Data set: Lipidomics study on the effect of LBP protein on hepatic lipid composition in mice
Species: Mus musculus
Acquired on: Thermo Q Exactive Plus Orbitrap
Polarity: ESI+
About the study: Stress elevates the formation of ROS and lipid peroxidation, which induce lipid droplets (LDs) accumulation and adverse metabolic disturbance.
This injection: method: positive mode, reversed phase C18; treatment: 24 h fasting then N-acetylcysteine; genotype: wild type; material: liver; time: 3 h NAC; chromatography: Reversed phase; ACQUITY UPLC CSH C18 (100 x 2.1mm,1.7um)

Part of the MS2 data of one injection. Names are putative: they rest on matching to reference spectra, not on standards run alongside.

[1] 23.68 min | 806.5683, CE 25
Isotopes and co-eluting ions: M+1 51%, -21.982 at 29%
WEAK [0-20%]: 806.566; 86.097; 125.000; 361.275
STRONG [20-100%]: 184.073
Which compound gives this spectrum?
Lipid PC 38:6 (C46H80NO8P, [M+H]+); chains and positions are not fixed.

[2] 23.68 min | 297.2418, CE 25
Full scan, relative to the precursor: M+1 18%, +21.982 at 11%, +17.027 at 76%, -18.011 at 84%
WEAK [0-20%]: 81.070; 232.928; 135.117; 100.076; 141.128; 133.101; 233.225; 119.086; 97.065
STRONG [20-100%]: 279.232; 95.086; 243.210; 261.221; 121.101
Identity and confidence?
The ion is C18H33O3+.

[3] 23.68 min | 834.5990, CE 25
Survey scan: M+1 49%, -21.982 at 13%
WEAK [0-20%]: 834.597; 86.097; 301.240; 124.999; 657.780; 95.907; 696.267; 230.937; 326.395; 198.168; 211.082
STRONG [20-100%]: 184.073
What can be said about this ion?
phosphatidylcholine; PC 40:6; C48H84NO8P; [M+H]+.

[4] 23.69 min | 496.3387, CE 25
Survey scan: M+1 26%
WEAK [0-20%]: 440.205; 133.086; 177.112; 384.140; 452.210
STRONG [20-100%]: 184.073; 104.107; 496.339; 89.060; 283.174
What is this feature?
Fragments are those of a lysophosphatidylcholine. Mass fits LPC 16:0, C24H50NO7P, as [M+H]+.

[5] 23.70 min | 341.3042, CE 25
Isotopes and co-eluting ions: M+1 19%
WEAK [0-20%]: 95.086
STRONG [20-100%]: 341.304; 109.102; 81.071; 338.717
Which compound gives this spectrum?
The ion is C21H41O3+. Possibly formed in the source.

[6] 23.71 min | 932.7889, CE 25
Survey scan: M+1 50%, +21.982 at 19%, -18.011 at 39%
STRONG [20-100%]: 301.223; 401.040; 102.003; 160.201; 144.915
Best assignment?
No annotation.

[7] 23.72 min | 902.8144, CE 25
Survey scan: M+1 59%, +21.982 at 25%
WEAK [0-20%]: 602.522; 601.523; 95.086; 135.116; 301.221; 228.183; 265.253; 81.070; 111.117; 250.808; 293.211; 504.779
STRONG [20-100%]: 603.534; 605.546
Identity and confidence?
triacylglycerol; TG 54:3; C57H104O6; [M+NH4]+. Sum composition; the individual chains are not resolved.

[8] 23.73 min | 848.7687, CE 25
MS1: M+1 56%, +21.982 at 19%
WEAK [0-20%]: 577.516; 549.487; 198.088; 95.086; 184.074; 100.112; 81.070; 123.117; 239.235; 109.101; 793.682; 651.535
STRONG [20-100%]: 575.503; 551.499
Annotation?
Lipid: TG 50:2 (C53H98O6, [M+NH4]+).

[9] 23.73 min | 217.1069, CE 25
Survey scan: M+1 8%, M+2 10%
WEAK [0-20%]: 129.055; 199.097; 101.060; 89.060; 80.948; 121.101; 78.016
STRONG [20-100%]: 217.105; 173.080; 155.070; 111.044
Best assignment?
Unassigned.

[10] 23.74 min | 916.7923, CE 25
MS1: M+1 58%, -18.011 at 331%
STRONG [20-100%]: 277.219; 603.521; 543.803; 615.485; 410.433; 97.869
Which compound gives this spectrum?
Unknown.

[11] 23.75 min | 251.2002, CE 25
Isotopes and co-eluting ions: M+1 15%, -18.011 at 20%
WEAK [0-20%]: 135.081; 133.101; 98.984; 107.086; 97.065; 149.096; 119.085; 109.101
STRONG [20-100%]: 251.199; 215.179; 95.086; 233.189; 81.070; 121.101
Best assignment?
The ion is C16H27O2+.
Structure candidates for C16H26O2 [M+H]+, most likely first: Sclareolide, CC1(C)CCCC2(C)C1CCC1(C)OC(=O)CC12: 0.07; not listed: 0.93

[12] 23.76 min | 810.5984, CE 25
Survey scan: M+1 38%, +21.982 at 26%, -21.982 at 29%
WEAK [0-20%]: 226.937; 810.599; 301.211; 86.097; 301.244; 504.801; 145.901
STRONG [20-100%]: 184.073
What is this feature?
phosphatidylcholine; PC 38:4; C46H84NO8P; [M+H]+.

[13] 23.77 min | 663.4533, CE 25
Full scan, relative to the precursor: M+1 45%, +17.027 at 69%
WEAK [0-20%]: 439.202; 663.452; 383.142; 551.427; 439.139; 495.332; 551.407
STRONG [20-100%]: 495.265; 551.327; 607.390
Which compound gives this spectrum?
Tris(2,4-di-tert-butylphenyl)phosphate, C42H63O4P, [M+H]+, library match (level 2). SMILES CC(C)(C)c1ccc(OP(=O)(Oc2ccc(C(C)(C)C)cc2C(C)(C)C)Oc2ccc(C(C)(C)C)cc2C(C)(C)C)c(C(C)(C)C)c1. Belongs to Organic phosphoric acids and derivatives.

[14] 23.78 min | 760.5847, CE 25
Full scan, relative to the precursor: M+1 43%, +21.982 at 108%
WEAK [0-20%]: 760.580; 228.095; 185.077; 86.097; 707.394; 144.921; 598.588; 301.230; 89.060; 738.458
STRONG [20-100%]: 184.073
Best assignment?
PC 34:1, C42H82NO8P, [M+H]+; phosphatidylcholine by its class-specific fragments.

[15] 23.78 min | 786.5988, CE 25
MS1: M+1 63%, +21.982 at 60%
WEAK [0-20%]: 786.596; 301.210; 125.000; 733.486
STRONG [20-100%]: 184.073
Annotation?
The ion is C44H85NO8P+. Likely class: Glycerophospholipids.

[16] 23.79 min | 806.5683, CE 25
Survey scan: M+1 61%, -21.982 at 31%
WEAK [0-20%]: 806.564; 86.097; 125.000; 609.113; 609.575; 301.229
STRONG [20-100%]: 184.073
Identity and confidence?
Level 3: PC 38:6 | C46H80NO8P | [M+H]+.

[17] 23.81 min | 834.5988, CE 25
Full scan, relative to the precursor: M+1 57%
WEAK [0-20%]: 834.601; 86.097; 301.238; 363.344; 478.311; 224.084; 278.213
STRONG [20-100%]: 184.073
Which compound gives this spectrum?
phosphatidylcholine; PC 40:6; C48H84NO8P; [M+H]+.

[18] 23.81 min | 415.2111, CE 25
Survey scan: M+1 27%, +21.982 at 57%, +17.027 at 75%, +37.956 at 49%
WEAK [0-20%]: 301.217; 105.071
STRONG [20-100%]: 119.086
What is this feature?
The ion is C24H31O6+.
Structure candidates for C24H30O6 [M+H]+, most likely first: Dimethyldibenzylidene sorbitol, Cc1ccc(C2OC3COC(c4ccc(C)c(C)c4)OC3C(C(O)CO)O2)cc1C: 0.30; CCc1ccc(C2OC3COC(c4ccc(CC)cc4)OC3C(C(O)CO)O2)cc1: 0.12; not listed: 0.58

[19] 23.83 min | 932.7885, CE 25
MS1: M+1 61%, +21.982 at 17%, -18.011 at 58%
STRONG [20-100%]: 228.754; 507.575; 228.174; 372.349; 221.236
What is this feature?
No annotation.

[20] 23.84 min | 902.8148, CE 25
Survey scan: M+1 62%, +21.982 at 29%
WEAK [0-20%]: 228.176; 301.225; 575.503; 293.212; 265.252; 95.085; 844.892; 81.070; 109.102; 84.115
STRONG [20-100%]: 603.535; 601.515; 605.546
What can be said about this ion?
Lipid: TG 54:3 (C57H104O6, [M+NH4]+).

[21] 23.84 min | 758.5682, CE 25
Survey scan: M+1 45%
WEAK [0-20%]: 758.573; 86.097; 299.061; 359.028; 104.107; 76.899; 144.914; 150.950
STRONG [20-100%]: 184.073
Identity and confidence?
PC 34:2, C42H80NO8P, [M+H]+; phosphatidylcholine by its class-specific fragments.

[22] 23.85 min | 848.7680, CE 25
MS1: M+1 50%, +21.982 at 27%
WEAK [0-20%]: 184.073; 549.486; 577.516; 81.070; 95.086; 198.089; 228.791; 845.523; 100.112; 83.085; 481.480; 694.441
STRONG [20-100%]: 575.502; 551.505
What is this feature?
triacylglycerol; TG 50:2; C53H98O6; [M+NH4]+.

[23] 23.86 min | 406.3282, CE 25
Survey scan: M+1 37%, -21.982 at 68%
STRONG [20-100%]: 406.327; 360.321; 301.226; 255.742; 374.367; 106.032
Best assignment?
No annotation.

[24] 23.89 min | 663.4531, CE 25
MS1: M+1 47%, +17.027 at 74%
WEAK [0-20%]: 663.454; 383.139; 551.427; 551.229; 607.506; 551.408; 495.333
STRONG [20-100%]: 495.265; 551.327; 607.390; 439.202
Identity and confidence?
[M+H]+ of Tris(2,4-di-tert-butylphenyl)phosphate (C42H63O4P); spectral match. c1(C(C)(C)C)ccc(OP(=O)(Oc2ccc(C(C)(C)C)cc2C(C)(C)C)Oc2ccc(C(C)(C)C)cc2C(C)(C)C)c(C(C)(C)C)c1. Class: Organic acids and derivatives / Organic phosphoric acids and derivatives.

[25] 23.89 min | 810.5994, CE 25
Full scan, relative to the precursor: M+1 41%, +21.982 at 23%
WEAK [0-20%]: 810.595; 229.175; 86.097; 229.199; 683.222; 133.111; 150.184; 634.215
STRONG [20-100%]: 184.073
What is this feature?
Level 3: PC 38:4 | C46H84NO8P | [M+H]+.

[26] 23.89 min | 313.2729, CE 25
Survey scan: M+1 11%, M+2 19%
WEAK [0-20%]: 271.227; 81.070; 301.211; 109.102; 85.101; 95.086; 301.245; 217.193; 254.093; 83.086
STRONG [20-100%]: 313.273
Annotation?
The ion is C19H37O3+. Possibly formed in the source.

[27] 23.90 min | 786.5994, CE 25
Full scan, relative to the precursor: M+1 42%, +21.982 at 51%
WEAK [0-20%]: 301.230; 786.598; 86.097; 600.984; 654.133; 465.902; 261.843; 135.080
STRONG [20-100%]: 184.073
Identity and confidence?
Fragments are those of a phosphatidylcholine. Mass fits PC 36:2, C44H84NO8P, as [M+H]+.

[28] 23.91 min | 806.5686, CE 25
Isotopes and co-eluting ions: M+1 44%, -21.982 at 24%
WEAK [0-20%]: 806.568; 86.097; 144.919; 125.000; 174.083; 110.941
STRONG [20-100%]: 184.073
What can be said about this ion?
[M+H]+ of PC 38:6, C46H80NO8P (rule-based lipid annotation).

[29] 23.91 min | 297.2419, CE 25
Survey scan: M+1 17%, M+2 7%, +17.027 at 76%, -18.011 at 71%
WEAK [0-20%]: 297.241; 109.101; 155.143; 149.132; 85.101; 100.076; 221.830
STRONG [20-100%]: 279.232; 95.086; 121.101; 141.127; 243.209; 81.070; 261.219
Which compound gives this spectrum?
The ion is C18H33O3+.

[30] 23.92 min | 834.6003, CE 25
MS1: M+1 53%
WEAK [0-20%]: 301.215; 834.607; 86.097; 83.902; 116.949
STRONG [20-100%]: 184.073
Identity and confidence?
Level 3: PC 40:6 | C48H84NO8P | [M+H]+. Sum composition; the individual chains are not resolved.

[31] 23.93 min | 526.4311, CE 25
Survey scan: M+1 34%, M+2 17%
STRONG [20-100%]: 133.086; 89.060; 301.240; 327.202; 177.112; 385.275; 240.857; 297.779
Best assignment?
Likely formula C27H56O8 ([M+NH4]+, ion C27H60NO8+). Likely class: Organooxygen compounds.
Structure candidates for C27H56O8 [M+NH4]+, most likely first: CCCCCCCCCCCCCOCCOCCOCCOCCOCCOCCOCCO: 0.19; CCCCCCCCCCCC(C)OCCOCCOCCOCCOCCOCCOCCO (in silico): 0.10; not listed: 0.71

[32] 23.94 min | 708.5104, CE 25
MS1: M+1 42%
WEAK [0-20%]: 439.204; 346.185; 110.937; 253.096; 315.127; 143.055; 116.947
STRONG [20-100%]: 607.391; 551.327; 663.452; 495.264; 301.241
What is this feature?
Unassigned.

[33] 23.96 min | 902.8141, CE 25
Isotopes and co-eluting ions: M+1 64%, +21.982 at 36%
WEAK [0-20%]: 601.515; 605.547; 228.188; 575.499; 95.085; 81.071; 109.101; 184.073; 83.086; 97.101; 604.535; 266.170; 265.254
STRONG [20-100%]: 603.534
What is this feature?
Lipid: TG 54:3 (C57H104O6, [M+NH4]+).
